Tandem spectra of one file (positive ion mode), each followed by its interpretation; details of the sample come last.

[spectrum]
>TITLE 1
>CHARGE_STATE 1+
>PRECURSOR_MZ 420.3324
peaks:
[136.061, 100] = C5H6N5+ | [418.316, 15] | [420.333, 36] = C23H42N5O2+ (precursor)
Composition C23H42N5O2+; not identified further. This ion alone may not settle the call. Estimated probability 0.95. Retention time: 887 s.

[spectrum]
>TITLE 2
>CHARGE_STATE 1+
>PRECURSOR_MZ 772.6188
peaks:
[86.096, 3] | [184.073, 100] = C5H15NO4P+ | [344.352, 17] = C21H46NO2+ | [772.619, 11] = C44H87NO7P+ (precursor)
C44H87NO7P+; most likely C44H86NO7P as [M+H]+. No structure assigned. Class: Glycerophospholipids. Estimated probability 0.96. Retention time: 1105 s.

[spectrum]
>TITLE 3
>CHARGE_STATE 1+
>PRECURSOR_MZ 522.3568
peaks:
[86.096, 8] = C5H12N+ | [104.107, 10] = C5H14NO+ | [184.073, 100] = C5H15NO4P+ | [341.305, 5] = C21H41O3+
Composition C26H53NO7P+; not identified further. Class: Glycerophospholipids. Estimated probability 1.00. Retention time: 830 s.

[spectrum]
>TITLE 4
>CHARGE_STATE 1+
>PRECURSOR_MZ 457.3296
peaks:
[109.101, 4] | [145.101, 6] = C11H13+ | [173.096, 100] = C12H13O+ | [175.111, 15] = C12H15O+ | [191.107, 54] = C12H15O2+ | [213.126, 9] = C15H17O+
[379.263, 14] = C26H35O2+ | [397.275, 10] = C26H37O3+ | [457.330, 74] = C29H45O4+ (precursor)
Composition C29H45O4+; not identified further. Class: Steroids and steroid derivatives. Estimated probability 0.99. Retention time: 811 s.

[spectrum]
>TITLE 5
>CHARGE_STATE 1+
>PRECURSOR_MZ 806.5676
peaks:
[86.096, 4] | [124.999, 3] | [184.073, 100] = C5H15NO4P+ | [344.352, 13] = C21H46NO2+ | [806.568, 20] = C46H81NO8P+ (precursor)
[M+H]+ of PC 38:6, C46H80NO8P. Estimated probability 0.94. Retention time: 1146 s.

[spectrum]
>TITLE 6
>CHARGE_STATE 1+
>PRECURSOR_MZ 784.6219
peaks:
[86.096, 5] = C5H12N+ | [124.999, 4] | [184.073, 100] = C5H15NO4P+ | [276.268, 29] = C19H34N+ | [604.562, 6] = C39H74NO3+ | [766.614, 16]
The ion is best explained as C45H87NO7P+. Retention time: 1398 s.

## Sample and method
Organism or sample type: Orbicella faveolata
Acquired on: impact II
Preparation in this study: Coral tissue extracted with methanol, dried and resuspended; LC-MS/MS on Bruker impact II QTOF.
This injection: treatment: amoxicillin; time: Fall; material: coral tissue extract; health: healthy (SCTLD absent); setting: Looe
Study: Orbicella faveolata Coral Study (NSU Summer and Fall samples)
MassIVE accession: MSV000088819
